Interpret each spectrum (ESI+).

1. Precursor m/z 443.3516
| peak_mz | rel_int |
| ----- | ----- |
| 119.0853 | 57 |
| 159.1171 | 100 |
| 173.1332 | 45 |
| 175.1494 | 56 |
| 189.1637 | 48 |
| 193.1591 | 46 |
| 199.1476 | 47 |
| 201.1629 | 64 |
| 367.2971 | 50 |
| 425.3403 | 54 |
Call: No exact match. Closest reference: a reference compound, C=C(C)C1CCC2(C(=O)O)CCC3(C)C(CCC4C5(C)CCC(=O)C(C)(C)C5C(O)CC43C)C12 ([M+H]+ 471.3469), shifted by -27.9949 (-CO). Likely C29H46O3, observed as [M+H]+. Treat the relationship as a lead only. Observed at 3.9 min.
Annotated peaks: 119.0853 C9H11+; 159.1171 C12H15+; 173.1332 C13H17+; 175.1494 C13H19+; 189.1637 C14H21+; 193.1591 C13H21O+; 199.1476 C15H19+; 201.1629 C15H21+; 425.3403 C29H45O2+

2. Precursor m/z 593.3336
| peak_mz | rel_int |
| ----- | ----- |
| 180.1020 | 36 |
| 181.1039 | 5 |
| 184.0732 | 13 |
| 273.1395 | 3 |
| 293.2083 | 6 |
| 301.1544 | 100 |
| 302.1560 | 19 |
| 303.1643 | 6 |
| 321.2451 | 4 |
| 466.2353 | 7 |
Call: Ion C33H45N4O6+, likely [M+H]+ of C33H44N4O6; structure open. Likely class: Tetrapyrroles and derivatives. Observed at 4.1 min.
Ranked candidates for C33H44N4O6 [M+H]+: 45% Urobilinogen, CCC1=C(C)C(Cc2[nH]c(Cc3[nH]c(CC4NC(=O)C(C)=C4CC)c(C)c3CCC(=O)O)c(CCC(=O)O)c2C)NC1=O; 55% none of these
Annotated peaks: 180.1020 C10H14NO2+; 293.2083 C13H29N2O5+; 301.1544 C17H21N2O3+; 303.1643 C12H23N4O5+

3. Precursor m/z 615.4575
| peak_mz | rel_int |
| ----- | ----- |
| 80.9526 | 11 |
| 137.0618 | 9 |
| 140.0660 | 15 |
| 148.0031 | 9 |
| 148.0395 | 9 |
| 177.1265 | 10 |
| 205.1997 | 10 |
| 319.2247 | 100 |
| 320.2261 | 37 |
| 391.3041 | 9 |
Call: Unknown. Observed at 4.3 min.

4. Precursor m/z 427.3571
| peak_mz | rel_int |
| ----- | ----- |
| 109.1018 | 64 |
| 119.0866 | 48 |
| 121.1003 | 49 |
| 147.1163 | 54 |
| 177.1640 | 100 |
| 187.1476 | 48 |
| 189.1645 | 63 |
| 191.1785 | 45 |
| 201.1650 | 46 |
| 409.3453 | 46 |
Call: The ion is C29H47O2+. Observed at 4.6 min.
Annotated peaks: 109.1018 C8H13+; 119.0866 C9H11+; 121.1003 C9H13+; 147.1163 C11H15+; 177.1640 C13H21+; 187.1476 C14H19+; 189.1645 C14H21+; 191.1785 C14H23+; 201.1650 C15H21+; 409.3453 C29H45O+

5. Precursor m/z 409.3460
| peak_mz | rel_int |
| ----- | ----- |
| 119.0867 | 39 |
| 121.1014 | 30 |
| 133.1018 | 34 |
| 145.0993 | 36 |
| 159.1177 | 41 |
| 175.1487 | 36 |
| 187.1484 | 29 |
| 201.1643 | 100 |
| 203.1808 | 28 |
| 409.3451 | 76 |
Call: The ion is C29H45O+. Observed at 4.6 min.
Annotated peaks: 119.0867 C9H11+; 121.1014 C9H13+; 133.1018 C10H13+; 159.1177 C12H15+; 175.1487 C13H19+; 187.1484 C14H19+; 201.1643 C15H21+; 203.1808 C15H23+; 409.3451 C29H45O+ (precursor)

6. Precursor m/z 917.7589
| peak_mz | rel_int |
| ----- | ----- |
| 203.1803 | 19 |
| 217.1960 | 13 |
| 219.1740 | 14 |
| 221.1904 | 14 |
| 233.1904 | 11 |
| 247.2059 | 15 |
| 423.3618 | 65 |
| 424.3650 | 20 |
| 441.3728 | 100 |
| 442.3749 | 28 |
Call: The ion is C60H101O6+. Likely class: Prenol lipids. Observed at 4.7 min.
Annotated peaks: 203.1803 C15H23+; 217.1960 C16H25+; 219.1740 C15H23O+; 221.1904 C15H25O+; 233.1904 C16H25O+; 247.2059 C17H27O+; 423.3618 C30H47O+; 441.3728 C30H49O2+

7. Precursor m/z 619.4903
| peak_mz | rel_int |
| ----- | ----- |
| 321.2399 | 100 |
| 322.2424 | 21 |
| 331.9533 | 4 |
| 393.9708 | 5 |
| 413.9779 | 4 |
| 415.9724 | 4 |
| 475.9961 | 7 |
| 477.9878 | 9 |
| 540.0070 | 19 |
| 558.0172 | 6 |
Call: The ion is C36H68NaO6+. Observed at 4.7 min.
Annotated peaks: 321.2399 C18H34NaO3+

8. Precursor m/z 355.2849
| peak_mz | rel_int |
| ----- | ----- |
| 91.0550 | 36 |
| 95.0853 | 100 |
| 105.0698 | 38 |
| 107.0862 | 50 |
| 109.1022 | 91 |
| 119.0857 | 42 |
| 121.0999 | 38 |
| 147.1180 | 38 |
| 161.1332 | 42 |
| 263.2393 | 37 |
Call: Ion C21H39O4+, likely [M+H]+ of C21H38O4; structure open. Likely class: Fatty Acyls. Observed at 4.9 min.
Annotated peaks: 91.0550 C7H7+; 95.0853 C7H11+; 105.0698 C8H9+; 107.0862 C8H11+; 109.1022 C8H13+; 119.0857 C9H11+; 147.1180 C11H15+; 161.1332 C12H17+

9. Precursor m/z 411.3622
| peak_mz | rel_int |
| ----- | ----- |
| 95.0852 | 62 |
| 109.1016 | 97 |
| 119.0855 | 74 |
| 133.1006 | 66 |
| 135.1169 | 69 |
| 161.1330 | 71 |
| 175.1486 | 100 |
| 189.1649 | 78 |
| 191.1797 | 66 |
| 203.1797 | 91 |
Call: Ion C29H47O+, likely [M+H]+ of C29H46O; structure open. Likely class: Prenol lipids. Observed at 5.8 min.
Ranked candidates for C29H46O [M+H]+: 29% CC1(C)CCC2CCC3(C)C(=CCC4C5(C)CCC(=O)C(C)(C)C5CCC43C)C2C1; 3% CC1CCC2(C)CCC3(C)C(=CCC4C5(C)CCC(=O)C(C)C5CCC43C)C2C1C; 68% none of these
Annotated peaks: 95.0852 C7H11+; 109.1016 C8H13+; 119.0855 C9H11+; 133.1006 C10H13+; 135.1169 C10H15+; 161.1330 C12H17+; 175.1486 C13H19+; 189.1649 C14H21+; 191.1797 C14H23+; 203.1797 C15H23+

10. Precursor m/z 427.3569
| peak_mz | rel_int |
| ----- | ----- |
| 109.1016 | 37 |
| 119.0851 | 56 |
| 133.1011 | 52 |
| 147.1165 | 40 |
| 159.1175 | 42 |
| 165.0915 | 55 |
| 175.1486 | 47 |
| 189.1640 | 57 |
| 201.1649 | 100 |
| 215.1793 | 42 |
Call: The ion is C29H47O2+. Observed at 5.9 min.
Annotated peaks: 109.1016 C8H13+; 119.0851 C9H11+; 133.1011 C10H13+; 147.1165 C11H15+; 159.1175 C12H15+; 165.0915 C10H13O2+; 175.1486 C13H19+; 189.1640 C14H21+; 201.1649 C15H21+; 215.1793 C16H23+

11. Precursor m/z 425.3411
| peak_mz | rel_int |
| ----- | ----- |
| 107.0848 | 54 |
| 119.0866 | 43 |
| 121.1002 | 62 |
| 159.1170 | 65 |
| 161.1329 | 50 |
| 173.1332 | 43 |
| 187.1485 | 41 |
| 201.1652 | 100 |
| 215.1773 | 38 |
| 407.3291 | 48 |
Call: The ion is C29H45O2+. Observed at 6.2 min.
Annotated peaks: 107.0848 C8H11+; 119.0866 C9H11+; 121.1002 C9H13+; 159.1170 C12H15+; 161.1329 C12H17+; 173.1332 C13H17+; 187.1485 C14H19+; 201.1652 C15H21+; 407.3291 C29H43O+

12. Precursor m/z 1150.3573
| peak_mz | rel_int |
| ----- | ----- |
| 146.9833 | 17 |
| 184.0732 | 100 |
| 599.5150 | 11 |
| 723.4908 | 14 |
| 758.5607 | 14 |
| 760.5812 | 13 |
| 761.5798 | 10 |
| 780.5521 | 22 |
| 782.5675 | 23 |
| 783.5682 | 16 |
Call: Unassigned. Observed at 6.4 min.

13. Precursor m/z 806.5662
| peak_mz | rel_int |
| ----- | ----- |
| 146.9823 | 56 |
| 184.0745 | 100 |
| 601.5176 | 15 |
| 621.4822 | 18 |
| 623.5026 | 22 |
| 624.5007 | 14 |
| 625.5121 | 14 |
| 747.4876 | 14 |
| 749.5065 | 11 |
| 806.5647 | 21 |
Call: Ion C46H81NO8P+, likely [M+H]+ of C46H80NO8P; structure open. Likely class: Glycerophospholipids. Observed at 6.6 min.
Annotated peaks: 601.5176 C39H69O4+; 621.4822 C34H70O7P+; 749.5065 C43H74O8P+; 806.5647 C46H81NO8P+ (precursor)

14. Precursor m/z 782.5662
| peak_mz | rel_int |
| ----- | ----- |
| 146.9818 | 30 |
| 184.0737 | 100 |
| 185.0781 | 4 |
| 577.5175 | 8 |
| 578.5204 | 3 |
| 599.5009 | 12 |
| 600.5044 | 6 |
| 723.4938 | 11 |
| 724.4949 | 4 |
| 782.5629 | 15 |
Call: The ion is C42H82NNaO8P+. Likely class: Glycerophospholipids. Observed at 7.0 min.
Annotated peaks: 146.9818 C2H5NaO4P+; 723.4938 C39H73NaO8P+; 782.5629 C42H82NNaO8P+ (precursor)

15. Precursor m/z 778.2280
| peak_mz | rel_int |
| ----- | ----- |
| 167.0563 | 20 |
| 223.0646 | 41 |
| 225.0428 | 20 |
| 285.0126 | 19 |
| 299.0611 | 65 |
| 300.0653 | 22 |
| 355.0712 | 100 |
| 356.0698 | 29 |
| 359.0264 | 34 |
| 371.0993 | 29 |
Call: No confident match or formula. Observed at 7.4 min.

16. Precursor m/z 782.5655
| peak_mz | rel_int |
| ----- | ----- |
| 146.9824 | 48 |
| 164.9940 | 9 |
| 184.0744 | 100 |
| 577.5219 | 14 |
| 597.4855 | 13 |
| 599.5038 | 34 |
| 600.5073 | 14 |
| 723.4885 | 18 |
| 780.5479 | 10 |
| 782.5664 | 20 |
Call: The ion is C42H82NNaO8P+. Likely class: Glycerophospholipids. Observed at 7.6 min.
Annotated peaks: 146.9824 C2H5NaO4P+; 782.5664 C42H82NNaO8P+ (precursor)

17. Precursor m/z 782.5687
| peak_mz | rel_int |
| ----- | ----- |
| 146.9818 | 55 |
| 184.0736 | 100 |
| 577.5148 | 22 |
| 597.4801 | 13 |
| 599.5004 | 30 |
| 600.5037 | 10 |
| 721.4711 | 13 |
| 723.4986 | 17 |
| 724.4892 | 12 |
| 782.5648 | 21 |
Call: The ion is C42H82NNaO8P+. Likely class: Glycerophospholipids. Observed at 7.6 min.
Annotated peaks: 146.9818 C2H5NaO4P+; 723.4986 C39H73NaO8P+; 724.4892 C38H72NNaO8P+; 782.5648 C42H82NNaO8P+ (precursor)

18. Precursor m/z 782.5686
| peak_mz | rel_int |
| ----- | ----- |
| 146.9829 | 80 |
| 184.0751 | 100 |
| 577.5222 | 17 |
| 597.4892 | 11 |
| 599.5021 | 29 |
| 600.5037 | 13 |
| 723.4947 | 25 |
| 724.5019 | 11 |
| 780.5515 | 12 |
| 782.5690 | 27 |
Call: The ion is C42H82NNaO8P+. Likely class: Glycerophospholipids. Observed at 8.0 min.
Annotated peaks: 146.9829 C2H5NaO4P+; 184.0751 C12H10NO+; 723.4947 C39H73NaO8P+; 782.5690 C42H82NNaO8P+ (precursor)

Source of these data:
Source: Mus musculus
Acquired on: impact
This injection: genotype: ApoE knockout; material: feces
Study: ApoE-Knockout Mice Hypoxia Antibiotics
Tags: Fecal, Mouse, Hypoxia
Accession: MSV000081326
